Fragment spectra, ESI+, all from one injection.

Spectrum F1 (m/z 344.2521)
245.1844 0.107 C12H25N2O3+ (loss of C5H9NO)
237.1304 0.086
236.1479 0.074
231.1673 0.085 C11H23N2O3+
230.1568 0.066
229.1530 0.582 C11H21N2O3+
229.1248 0.042
223.1554 0.073
213.1569 0.065 C11H21N2O2+
209.1444 0.043
199.1778 0.050 C11H23N2O+
187.1420 0.069 C9H19N2O2+
185.1623 0.584 C10H21N2O+
183.1459 0.062
175.1186 0.058
173.1263 0.078 C8H17N2O2+
166.0574 0.055
159.0896 0.105 C10H11N2+
132.1003 0.090 C6H14NO2+
130.0866 0.038
129.0997 0.106
120.0809 0.127
110.0696 0.281 C5H8N3+
87.0995 0.095
86.0948 1.000 C5H12N+
84.0449 0.044
72.0811 0.157 C4H10N+
70.0640 0.188 C4H8N+
What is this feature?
Likely formula C17H33N3O4 ([M+H]+, ion C17H34N3O4+). Observed at 3.1 min.

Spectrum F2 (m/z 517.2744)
330.1609 0.083
329.1582 0.410 C17H21N4O3+
259.1242 0.168
258.1216 1.000 C14H16N3O2+
231.1296 0.085
230.1268 0.547 C13H16N3O+
213.1022 0.069
212.1010 0.182 C9H14N3O3+
189.1215 0.066 C8H17N2O3+
188.0875 0.087
187.0847 0.550 C11H11N2O+
185.1064 0.049 C12H13N2+
171.1109 0.174 C8H15N2O2+
170.0584 0.031
159.0897 0.181 C10H11N2+
158.0858 0.037
143.1160 0.260 C7H15N2O+
141.0633 0.036
136.0743 0.057 C8H10NO+
132.0793 0.231 C9H10N+
131.0671 0.034
130.0634 0.324 C9H8N+
99.0535 0.223 C4H7N2O+
86.0956 0.031
Annotation?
Likely formula C25H36N6O6 ([M+H]+, ion C25H37N6O6+). Observed at 3.1 min.
Structure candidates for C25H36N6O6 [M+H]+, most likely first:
- CC(N)C(=O)NC(Cc1c[nH]c2ccccc12)C(=O)NC(C)C(=O)NC(C(=O)NC(C)C(=O)O)C(C)C (in silico) 0.10
- none of these 0.90

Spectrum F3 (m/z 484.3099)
484.3094 0.163 C23H42N5O6+ (precursor)
395.2622 0.108 C20H35N4O4+ (loss of C3H7NO2)
372.2289 0.069
371.2263 0.333 C17H31N4O5+
367.2677 0.150 C19H35N4O3+
283.1818 0.150
282.1790 0.820 C14H24N3O3+
274.1741 0.044 C12H24N3O4+
254.1839 0.093 C13H24N3O2+
213.1215 0.046 C10H17N2O3+
212.1448 0.083
211.1422 0.604 C11H19N2O2+
203.1370 0.197 C9H19N2O3+
185.1262 0.110 C9H17N2O2+
184.1501 0.046
183.1471 0.313 C10H19N2O+
170.0981 0.104
169.0952 1.000 C8H13N2O2+
157.1320 0.153 C8H17N2O+
141.1003 0.318 C7H13N2O+
136.0736 0.051 C8H10NO+
86.0952 0.158 C5H12N+
70.0639 0.112 C4H8N+
Which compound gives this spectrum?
Likely formula C23H41N5O6 ([M+H]+, ion C23H42N5O6+). Likely class: Polypeptides. Observed at 3.1 min.
Structure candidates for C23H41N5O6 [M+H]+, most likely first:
- CCC(C)C(N)C(=O)N1CCCC1C(=O)NC(C)C(=O)NC(C(=O)NC(C)C(=O)O)C(C)CC (in silico) 0.09
- CCC(C)C(NC(=O)C(C)NC(=O)C1CCCN1C(=O)C(N)CC(C)C)C(=O)NC(C)C(=O)O (in silico) 0.03
- none of these 0.88

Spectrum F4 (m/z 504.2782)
276.1313 0.113 C14H18N3O3+
259.1047 0.080 C14H15N2O3+
242.0787 0.105 C14H12NO3+
230.1555 0.137
229.1521 1.000 C11H21N2O3+
209.0898 0.031
186.0893 0.062 C12H12NO+
166.1031 0.052
165.1001 0.471 C9H13N2O+
121.0821 0.073
120.0789 0.804
70.0640 0.089 C4H8N+
Annotation?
The ion is C25H38N5O6+. Observed at 3.2 min.

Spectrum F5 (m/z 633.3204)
406.1776 0.045
405.1727 0.160 C19H25N4O6+
387.1621 0.174
342.1973 0.072
340.1884 0.056 C21H26NO3+
339.2014 0.159
294.1783 0.119 C15H24N3O3+
294.1429 0.051 C14H20N3O4+
277.1168 0.134
276.1319 0.170 C14H18N3O3+
260.1083 0.050
259.1049 0.286 C14H15N2O3+
250.1238 0.076
249.1213 0.423 C13H17N2O3+
232.1125 0.063
231.1098 0.399 C13H15N2O2+
230.1555 0.164
229.1523 1.000 C11H21N2O3+
229.1156 0.123 C10H17N2O4+
209.0899 0.129 C10H13N2O3+
201.1227 0.101 C9H17N2O3+
181.0944 0.106
147.1109 0.059 C6H15N2O2+
132.0994 0.091
120.0789 0.182
101.0691 0.296 C4H9N2O+
84.0424 0.075
70.0633 0.051
Best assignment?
Likely formula C30H44N6O9 ([M+H]+, ion C30H45N6O9+). Observed at 3.3 min.

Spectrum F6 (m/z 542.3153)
542.3137 0.286 C25H44N5O8+ (precursor)
472.2812 0.084
471.2769 0.277 C22H39N4O7+ (loss of C3H5NO)
412.2231 0.082
411.2196 0.270 C19H31N4O6+
383.2262 0.189 C18H31N4O5+
341.1863 0.083
340.1831 0.320 C16H26N3O5+
299.1398 0.222
298.1372 0.993 C13H20N3O5+
280.1262 0.151 C13H18N3O4+
270.1425 0.117 C12H20N3O4+
245.1842 0.174 C12H25N2O3+
243.1312 0.130 C11H19N2O4+
228.1028 0.140
227.1001 0.991 C10H15N2O4+
215.1366 0.233 C10H19N2O3+
201.1206 0.085 C9H17N2O3+
199.1057 0.372 C9H15N2O3+
197.1258 0.114 C10H17N2O2+
170.0983 0.093
169.0950 1.000 C8H13N2O2+
141.1000 0.609 C7H13N2O+
132.1006 0.127 C6H14NO2+
120.0786 0.079
102.0523 0.101
86.0949 0.126 C5H12N+
70.0639 0.181 C4H8N+
What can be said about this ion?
Likely formula C25H43N5O8 ([M+H]+, ion C25H44N5O8+). Observed at 3.3 min.
Structure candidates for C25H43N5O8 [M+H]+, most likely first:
- CCC(C)C(NC(=O)C(NC(=O)C(CCC(=O)O)NC(=O)C1CCCN1C(=O)C(C)N)C(C)CC)C(=O)O (in silico) 0.07
- CCC(C)C(NC(=O)C(CCC(=O)O)NC(=O)C1CCCN1C(=O)C(C)N)C(=O)NC(CC(C)C)C(=O)O (in silico) 0.04
- none of these 0.89

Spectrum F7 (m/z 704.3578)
704.3580 0.088 C33H50N7O10+ (precursor)
487.2524 0.057
477.2133 0.119
476.2102 0.381 C22H30N5O7+
448.2148 0.081
366.1820 0.069
365.1795 0.285
357.2101 0.058
349.1555 0.068
348.1525 0.329
340.1869 0.081
339.2002 0.141
277.1342 0.149
276.1316 0.797 C14H18N3O3+
259.1057 0.090 C14H15N2O3+
231.1093 0.040
230.1559 0.125
229.1525 1.000 C11H21N2O3+
209.0904 0.085 C10H13N2O3+
202.0874 0.078
201.0848 0.754 C8H13N2O4+
173.0901 0.260 C7H13N2O3+
166.1034 0.057
165.1004 0.409 C9H13N2O+
132.1001 0.072 C6H14NO2+
121.0822 0.048
120.0789 0.592
101.0696 0.096 C4H9N2O+
Identity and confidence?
Likely formula C33H49N7O10 ([M+H]+, ion C33H50N7O10+). Likely class: Polypeptides. Observed at 3.3 min.

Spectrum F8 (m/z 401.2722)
231.1673 0.212 C11H23N2O3+
185.1618 0.039
172.1130 0.033
171.1100 0.352 C8H15N2O2+
144.1189 0.099
143.1158 1.000 C7H15N2O+
132.0995 0.058
129.0994 0.054
120.0789 0.244
110.0697 0.032
103.0524 0.031
86.0947 0.306 C5H12N+
72.0796 0.235 C4H10N+
Identity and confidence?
Likely formula C19H36N4O5 ([M+H]+, ion C19H37N4O5+). Observed at 3.4 min.

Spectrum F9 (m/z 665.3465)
648.3405 0.069
647.3345 0.184 C31H47N6O9+ (loss of H2O)
532.2703 0.058 C26H38N5O7+
475.2496 0.131
451.2530 0.046
433.2412 0.085
433.2076 0.044
363.1705 0.172
362.1680 0.780 C18H24N3O5+
318.1791 0.063 C17H24N3O3+
317.1465 0.142
287.1757 0.045
286.1732 0.310 C13H24N3O4+
261.1571 0.165 C15H21N2O2+
234.1652 0.043
233.1619 0.297 C14H21N2O+
229.1519 0.063 C11H21N2O3+
216.1031 0.078
215.1003 1.000 C9H15N2O4+
191.1008 0.103
188.1069 0.041
187.1411 0.044
187.1060 0.615 C8H15N2O3+
173.0899 0.462 C7H13N2O3+
134.0793 0.092 C5H12NO3+
121.0826 0.084
120.0791 0.987
86.0952 0.072 C5H12N+
Identity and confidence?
Likely formula C31H48N6O10 ([M+H]+, ion C31H49N6O10+). Observed at 3.5 min.

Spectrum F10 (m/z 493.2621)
279.1675 0.185 C15H23N2O3+
215.0999 0.124 C9H15N2O4+
188.1083 0.065
187.1052 0.664 C8H15N2O3+
169.0949 0.043 C8H13N2O2+
142.0842 0.093 C7H12NO2+
132.1001 0.040
127.0845 0.063 C6H11N2O+
121.0826 0.099
120.0789 1.000
Annotation?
Likely formula C24H36N4O7 ([M+H]+, ion C24H37N4O7+). Observed at 3.6 min.
Structure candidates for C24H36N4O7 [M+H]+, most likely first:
- CC(C)CC(NC(=O)C(Cc1ccccc1)NC(=O)C(NC(=O)C(N)CC(=O)O)C(C)C)C(=O)O (in silico) 0.07
- CCC(C)C(NC(=O)C(Cc1ccccc1)NC(=O)C(NC(=O)C(N)CC(=O)O)C(C)C)C(=O)O (in silico) 0.03
- none of these 0.90

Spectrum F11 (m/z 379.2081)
379.2050 0.278 C21H31O6+ (precursor)
343.1872 0.294
325.1774 0.264
307.1662 0.296
297.1807 0.194 C20H25O2+ (loss of CH6O4)
279.1703 0.304
269.1861 0.151 C19H25O+
268.1779 0.274 C19H24O+•
267.1707 0.291 C19H23O+
203.1056 0.132
195.1133 0.123
185.0937 0.130 C13H13O+
183.1142 0.146 C14H15+
175.1101 0.182 C12H15O+
173.0933 0.184 C12H13O+
159.0802 0.127
157.0997 0.342 C12H13+
155.0837 0.189 C12H11+
147.1145 0.541 C11H15+
147.0791 0.149 C10H11O+
146.1067 0.134
145.0984 0.207
143.0831 0.258 C11H11+
135.0789 0.126
131.0838 0.168 C10H11+
123.0777 0.289
121.0628 1.000 C8H9O+
97.0630 0.152 C6H9O+
What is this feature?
Level 3: related to the [M+H]+ ion of hydrocortisone butyrate, CCCC(=O)OC1(C(=O)CO)CCC2C3CC=C4CC(=O)CCC4(C)C3C(O)CC21C, with -C4H6 (-54.0470 Da). 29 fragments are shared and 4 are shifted. Formula C21H30O6, [M+H]+. The scaffold is a hypothesis. Observed at 3.6 min.

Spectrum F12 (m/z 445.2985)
245.1838 0.198 C12H25N2O3+
202.1241 0.062
201.1208 0.332 C9H17N2O3+
199.1777 0.053 C11H23N2O+
183.1100 0.054 C9H15N2O2+
174.1291 0.095
173.1260 1.000 C8H17N2O2+
136.0750 0.038
132.0990 0.030
120.0783 0.054
110.0691 0.049
86.0945 0.333 C5H12N+
What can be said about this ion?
Likely formula C21H40N4O6 ([M+H]+, ion C21H41N4O6+). Observed at 3.7 min.

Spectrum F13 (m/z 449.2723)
318.1764 0.042 C17H24N3O3+
302.2026 0.038
263.1341 0.066 C9H19N4O5+
246.1855 0.036
245.1843 0.161 C12H25N2O3+
229.1478 0.038
206.0981 0.077
205.0942 0.261 C11H13N2O2+
199.1760 0.039
177.1003 0.168 C10H13N2O+
175.1185 0.035
171.1124 0.082 C8H15N2O2+
170.0598 0.098
159.0904 0.051 C10H11N2+
158.0911 0.031
143.1164 0.438 C7H15N2O+
136.0730 0.035
132.0993 0.083
132.0780 0.033
130.0615 0.046
129.0998 0.036
121.0818 0.067
120.0787 1.000
87.0984 0.040
86.0953 0.478 C5H12N+
Identity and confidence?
Likely formula C23H36N4O5 ([M+H]+, ion C23H37N4O5+). Observed at 3.8 min.

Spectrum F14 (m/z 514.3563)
383.2625 0.057 C19H35N4O4+
271.1814 0.114
270.1782 0.700 C13H24N3O3+
246.1871 0.056
245.1831 0.327 C12H25N2O3+
242.1836 0.042 C12H24N3O2+
225.1572 0.142 C12H21N2O2+
213.1574 0.155 C11H21N2O2+
199.1782 0.048 C11H23N2O+
186.1653 0.036
185.1624 0.296 C10H21N2O+
172.1135 0.089
171.1105 1.000 C8H15N2O2+
144.1188 0.066
143.1158 0.767 C7H15N2O+
132.1000 0.051 C6H14NO2+
86.0949 0.307 C5H12N+
72.0797 0.242 C4H10N+
Annotation?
Likely formula C25H47N5O6 ([M+H]+, ion C25H48N5O6+). Observed at 3.9 min.

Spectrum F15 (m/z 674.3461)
543.2516 0.101
462.2634 0.060
431.2598 0.056
431.1739 0.090
430.1680 0.354 C20H24N5O6+
414.2378 0.035
413.1390 0.034
402.1737 0.047
303.1735 0.052
301.1716 0.035
300.1670 0.071 C17H22N3O2+
272.1730 0.210 C16H22N3O+
255.1472 0.060 C16H19N2O+
245.1861 0.048
245.0923 0.098
244.0898 1.000 C9H14N3O5+
227.0651 0.092
226.0794 0.048 C9H12N3O4+
216.0952 0.072 C8H14N3O4+
201.1222 0.041 C9H17N2O3+
200.1418 0.033
160.0918 0.060
159.0891 0.452 C10H11N2+
136.0742 0.088 C8H10NO+
133.0582 0.172
129.0999 0.053
120.0792 0.124
86.0950 0.064 C5H12N+
What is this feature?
Likely formula C32H47N7O9 ([M+H]+, ion C32H48N7O9+). Observed at 3.9 min.

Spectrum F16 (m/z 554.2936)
389.2138 0.075 C20H29N4O4+
287.1481 0.034
279.1679 0.086 C15H23N2O3+
277.1345 0.104
276.1315 0.571 C14H18N3O3+
270.1204 0.040
269.1370 0.033
260.1080 0.031
259.1048 0.186 C14H15N2O3+
248.1373 0.074 C13H18N3O2+
242.0786 0.113 C14H12NO3+
214.1524 0.047 C10H20N3O2+
197.1266 0.039
196.1414 0.032
186.0882 0.053
166.1004 0.076
166.0847 0.110 C9H12NO2+
165.0999 0.649 C9H13N2O+
121.0822 0.095
120.0787 1.000
86.0945 0.061 C5H12N+
What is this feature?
Likely formula C29H39N5O6 ([M+H]+, ion C29H40N5O6+). Observed at 3.9 min.
Structure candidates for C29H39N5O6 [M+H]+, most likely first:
- CC(C)CC(NC(=O)C(CCC(N)=O)NC(=O)C(N)Cc1ccccc1)C(=O)NC(Cc1ccccc1)C(=O)O (in silico) 0.11
- CCC(C)C(NC(=O)C(CCC(N)=O)NC(=O)C(N)Cc1ccccc1)C(=O)NC(Cc1ccccc1)C(=O)O (in silico) 0.06
- none of these 0.83

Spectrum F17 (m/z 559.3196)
542.3130 0.120 C28H42N6O5+•
541.3066 0.242 C28H41N6O5+ (loss of H2O)
428.2254 0.200 C22H30N5O4+
410.2164 0.167
315.1429 0.315 C16H19N4O3+
299.1654 0.097 C8H23N6O6+
298.1175 0.304
297.1311 0.527
288.1515 0.221
287.1470 1.000
272.1723 0.177 C16H22N3O+
271.1255 0.220
270.1216 0.944 C15H16N3O2+
269.1369 0.699
245.1844 0.228 C12H25N2O3+
225.0993 0.198 C14H13N2O+
213.1580 0.245 C11H21N2O2+
187.0850 0.143 C11H11N2O+
185.1620 0.169
185.1275 0.120 C9H17N2O2+
165.1001 0.125 C9H13N2O+
159.0887 0.416
156.0750 0.153 C6H10N3O2+
132.0778 0.165
130.0634 0.255 C9H8N+
121.0816 0.177
120.0789 0.496
86.0951 0.371 C5H12N+
Identity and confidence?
Likely formula C28H42N6O6 ([M+H]+, ion C28H43N6O6+). Observed at 4.0 min.
Structure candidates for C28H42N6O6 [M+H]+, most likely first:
- CC(C)CC(NC(=O)C(CC(C)C)NC(=O)C(Cc1c[nH]c2ccccc12)NC(=O)C(N)CCC(N)=O)C(=O)O (in silico) 0.07
- CCC(C)C(NC(=O)C(CC(C)C)NC(=O)C(Cc1c[nH]c2ccccc12)NC(=O)C(N)CCC(N)=O)C(=O)O (in silico) 0.03
- CCC(C)C(NC(=O)C(Cc1c[nH]c2ccccc12)NC(=O)C(N)CCC(N)=O)C(=O)NC(CC(C)C)C(=O)O (in silico) 0.03
- none of these 0.87

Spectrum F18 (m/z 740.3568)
609.2534 0.119
463.1879 0.079 C20H27N6O7+
462.1956 0.213
407.2258 0.083
389.2121 0.103
351.1630 0.228
347.1677 0.124
335.1431 0.114
334.1355 0.435
302.1476 0.071 C16H20N3O3+
279.1685 0.169 C15H23N2O3+
264.1061 0.126
263.0996 1.000
245.1104 0.109 C10H17N2O5+
236.1089 0.152
235.1052 0.943 C12H15N2O3+
217.1136 0.069
215.1335 0.066
200.1017 0.225 C8H14N3O3+
187.1048 0.065
183.0764 0.066
172.1049 0.083
136.0736 0.300 C8H10NO+
132.1021 0.110
129.0993 0.069
120.0785 0.193
101.0686 0.125
86.0938 0.165
What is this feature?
Likely formula C36H49N7O10 ([M+H]+, ion C36H50N7O10+). Likely class: Polypeptides. Observed at 4.0 min.

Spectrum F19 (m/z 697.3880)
697.3879 0.263 C36H53N6O8+ (precursor)
679.3766 0.105 C36H51N6O7+ (loss of H2O)
566.2932 0.109
548.2830 0.156
538.2988 0.135
420.2293 0.156
419.2253 0.545 C21H31N4O5+
402.2180 0.109
401.2143 0.371
391.2307 0.143
374.2056 0.142
373.2205 0.108
318.1788 0.352 C17H24N3O3+
306.1421 0.140 C15H20N3O4+
288.1321 0.358 C15H18N3O3+
279.1676 0.557 C15H23N2O3+
272.1577 0.099 C12H22N3O4+
262.1606 0.097
261.1572 0.606 C15H21N2O2+
260.1375 0.100 C14H18N3O2+
254.1472 0.115 C12H20N3O3+
249.1204 0.183 C13H17N2O3+
234.1659 0.158
233.1622 0.898 C14H21N2O+
221.1261 0.251 C12H17N2O2+
159.0743 0.102 C6H11N2O3+
121.0820 0.104
120.0790 1.000
What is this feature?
Likely formula C36H52N6O8 ([M+H]+, ion C36H53N6O8+). Observed at 4.2 min.

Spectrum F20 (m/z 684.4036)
457.2592 0.036
456.2593 0.088 C24H34N5O4+
428.2649 0.031
344.1763 0.145
343.1733 0.614
342.2352 0.041
298.1540 0.047
245.1084 0.139
244.1055 1.000 C13H14N3O2+
230.1560 0.061
229.1526 0.435 C11H21N2O3+
226.1157 0.072 C10H16N3O3+
223.1047 0.098 C11H15N2O3+
216.1108 0.082 C12H14N3O+
136.0734 0.045 C8H10NO+
132.0788 0.040
130.0631 0.048 C9H8N+
Best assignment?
Likely formula C35H53N7O7 ([M+H]+, ion C35H54N7O7+). Observed at 4.3 min.
Structure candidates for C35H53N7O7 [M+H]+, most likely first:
- CCC(C)C(NC(=O)C(NC(=O)C(Cc1c[nH]c2ccccc12)NC(=O)CN)C(C)C)C(=O)N1CCCC1C(=O)NC(CC(C)C)C(=O)O (in silico) 0.13
- none of these 0.87

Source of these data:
Species: Mus musculus
Mass spectrometer: maXis
Health: unhealthy (Salmonella infected)
Material: feces
Method: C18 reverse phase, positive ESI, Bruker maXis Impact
Extract: 50% methanol
Sex: female
Time: day 15
Treatment: Salmonella infection
Dataset: SEED - Mouse Fecal Samples
Tags: mouse, fecal, CMI, SEED
